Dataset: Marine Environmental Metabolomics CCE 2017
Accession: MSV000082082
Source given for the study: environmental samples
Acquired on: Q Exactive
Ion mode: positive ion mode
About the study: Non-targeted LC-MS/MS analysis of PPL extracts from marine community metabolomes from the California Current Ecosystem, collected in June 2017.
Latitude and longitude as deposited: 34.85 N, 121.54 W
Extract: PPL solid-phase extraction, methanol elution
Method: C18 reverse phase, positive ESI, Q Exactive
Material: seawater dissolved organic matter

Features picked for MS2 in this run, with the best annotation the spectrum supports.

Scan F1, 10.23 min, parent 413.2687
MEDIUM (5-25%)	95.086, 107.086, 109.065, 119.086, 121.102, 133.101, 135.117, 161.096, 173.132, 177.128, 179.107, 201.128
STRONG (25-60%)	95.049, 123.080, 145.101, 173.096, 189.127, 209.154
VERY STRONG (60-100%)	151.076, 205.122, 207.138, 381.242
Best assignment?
No annotation.

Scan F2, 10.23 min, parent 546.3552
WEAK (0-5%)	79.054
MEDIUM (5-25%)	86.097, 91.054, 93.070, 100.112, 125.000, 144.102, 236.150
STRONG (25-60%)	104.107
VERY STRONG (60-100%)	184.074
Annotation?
[M+H]+ of LPC 20:3, C28H52NO7P (rule-based lipid annotation). The chain is known only by its carbons and double bonds.
Peaks: 184.074 = C5H15NO4P+; 144.102 = C7H14NO2+; 125.000 = C2H6O4P+; 104.107 = C5H14NO+; 100.112 = C6H14N+; 93.070 = C7H9+; 91.054 = C7H7+; 86.097 = C5H12N+; 79.054 = C6H7+

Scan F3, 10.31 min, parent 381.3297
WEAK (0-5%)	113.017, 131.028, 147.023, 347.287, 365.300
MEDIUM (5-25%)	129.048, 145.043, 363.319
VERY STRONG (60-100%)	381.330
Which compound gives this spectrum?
Not annotated.

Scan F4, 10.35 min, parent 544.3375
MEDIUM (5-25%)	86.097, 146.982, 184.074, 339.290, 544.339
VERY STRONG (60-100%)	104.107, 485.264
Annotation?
[M+Na]+ of LPC 18:1, C26H52NO7P; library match, given at the level the spectrum supports. Double-bond position and branching are not determined.
Peaks: 544.339 = precursor; 485.264 = C23H43NaO7P+ (C3H9N lost); 339.290 = C21H39O3+; 146.982 = C2H5NaO4P+; 104.107 = C5H14NO+; 86.097 = C5H12N+

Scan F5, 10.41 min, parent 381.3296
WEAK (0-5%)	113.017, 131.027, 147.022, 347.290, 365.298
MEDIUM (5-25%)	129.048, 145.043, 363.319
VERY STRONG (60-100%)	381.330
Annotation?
Not annotated.

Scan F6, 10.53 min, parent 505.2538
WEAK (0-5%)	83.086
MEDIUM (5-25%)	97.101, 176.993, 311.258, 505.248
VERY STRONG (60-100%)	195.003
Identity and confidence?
Ion C22H43NaO9P+, likely [M+Na]+ of C22H43O9P; structure open. Class: Glycerophospholipids.
Peaks: 505.248 = precursor; 311.258 = C19H35O3+ (C3H8NaO6P lost); 195.003 = C3H9NaO6P+; 176.993 = C3H7NaO5P+; 97.101 = C7H13+; 83.086 = C6H11+

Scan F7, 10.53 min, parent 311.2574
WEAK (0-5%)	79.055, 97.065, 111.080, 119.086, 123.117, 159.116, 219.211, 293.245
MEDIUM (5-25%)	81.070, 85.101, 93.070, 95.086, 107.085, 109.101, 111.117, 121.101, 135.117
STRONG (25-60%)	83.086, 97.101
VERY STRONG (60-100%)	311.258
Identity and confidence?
The ion is C19H35O3+.
Peaks: 311.258 = precursor; 219.211 = C16H27+ (C3H8O3 lost); 159.116 = C12H15+ (C7H20O3 lost); 135.117 = C10H15+ (C9H20O3 lost); 123.117 = C9H15+ (C10H20O3 lost); 121.101 = C9H13+ (C10H22O3 lost); 119.086 = C9H11+ (C10H24O3 lost); 111.117 = C8H15+; 111.080 = C7H11O+; 109.101 = C8H13+; 107.085 = C8H11+; 97.101 = C7H13+; 97.065 = C6H9O+; 95.086 = C7H11+; 93.070 = C7H9+; 85.101 = C6H13+; 83.086 = C6H11+; 81.070 = C6H9+; 79.055 = C6H7+

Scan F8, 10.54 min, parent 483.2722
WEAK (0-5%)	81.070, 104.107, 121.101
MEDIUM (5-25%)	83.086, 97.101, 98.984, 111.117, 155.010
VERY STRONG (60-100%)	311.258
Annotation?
Ion C22H44O9P+, likely [M+H]+ of C22H43O9P; structure open.
Peaks: 311.258 = C19H35O3+ (C3H9O6P lost); 155.010 = C3H8O5P+; 121.101 = C9H13+; 111.117 = C8H15+; 98.984 = H4O4P+; 97.101 = C7H13+; 83.086 = C6H11+; 81.070 = C6H9+

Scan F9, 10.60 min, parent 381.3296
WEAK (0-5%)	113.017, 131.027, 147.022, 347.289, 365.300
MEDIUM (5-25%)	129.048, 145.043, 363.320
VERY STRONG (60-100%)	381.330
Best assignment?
No confident match or formula.

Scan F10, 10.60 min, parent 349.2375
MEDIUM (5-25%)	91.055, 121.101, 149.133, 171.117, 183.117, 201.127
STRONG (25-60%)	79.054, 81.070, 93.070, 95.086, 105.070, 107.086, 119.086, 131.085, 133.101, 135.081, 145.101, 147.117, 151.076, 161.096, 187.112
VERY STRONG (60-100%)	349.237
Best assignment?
Ion C21H33O4+, likely [M+H]+ of C21H32O4; structure open.
Peaks: 349.237 = precursor; 201.127 = C14H17O+ (C7H16O3 lost); 187.112 = C13H15O+ (C8H18O3 lost); 183.117 = C14H15+ (C7H18O4 lost); 171.117 = C13H15+ (C8H18O4 lost); 161.096 = C11H13O+ (C10H20O3 lost); 151.076 = C9H11O2+ (C12H22O2 lost); 149.133 = C11H17+; 147.117 = C11H15+; 135.081 = C9H11O+; 131.085 = C10H11+; 121.101 = C9H13+; 119.086 = C9H11+; 107.086 = C8H11+; 105.070 = C8H9+; 95.086 = C7H11+; 93.070 = C7H9+; 91.055 = C7H7+; 81.070 = C6H9+; 79.054 = C6H7+

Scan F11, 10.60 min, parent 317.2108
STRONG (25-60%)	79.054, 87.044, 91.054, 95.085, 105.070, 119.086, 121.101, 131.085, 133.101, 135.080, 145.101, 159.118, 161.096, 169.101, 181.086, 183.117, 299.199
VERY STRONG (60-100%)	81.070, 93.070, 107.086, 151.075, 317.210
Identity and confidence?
The ion is C20H29O3+.
Peaks: 317.210 = precursor; 183.117 = C14H15+ (C6H14O3 lost); 181.086 = C10H13O3+ (C10H16 lost); 169.101 = C13H13+ (C7H16O3 lost); 161.096 = C11H13O+ (C9H16O2 lost); 159.118 = C12H15+ (C8H14O3 lost); 151.075 = C9H11O2+ (C11H18O lost); 135.080 = C9H11O+ (C11H18O2 lost); 131.085 = C10H11+ (C10H18O3 lost); 121.101 = C9H13+ (C11H16O3 lost); 119.086 = C9H11+ (C11H18O3 lost); 107.086 = C8H11+; 105.070 = C8H9+; 95.085 = C7H11+; 93.070 = C7H9+; 91.054 = C7H7+; 87.044 = C4H7O2+; 81.070 = C6H9+; 79.054 = C6H7+

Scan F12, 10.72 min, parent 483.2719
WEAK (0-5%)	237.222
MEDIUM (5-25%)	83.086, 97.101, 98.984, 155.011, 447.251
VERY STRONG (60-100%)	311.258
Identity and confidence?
Ion C22H44O9P+, likely [M+H]+ of C22H43O9P; structure open.
Peaks: 447.251 = C22H40O7P+ (2 H2O lost); 311.258 = C19H35O3+ (C3H9O6P lost); 237.222 = C16H29O+; 155.011 = C3H8O5P+; 98.984 = H4O4P+; 97.101 = C7H13+; 83.086 = C6H11+
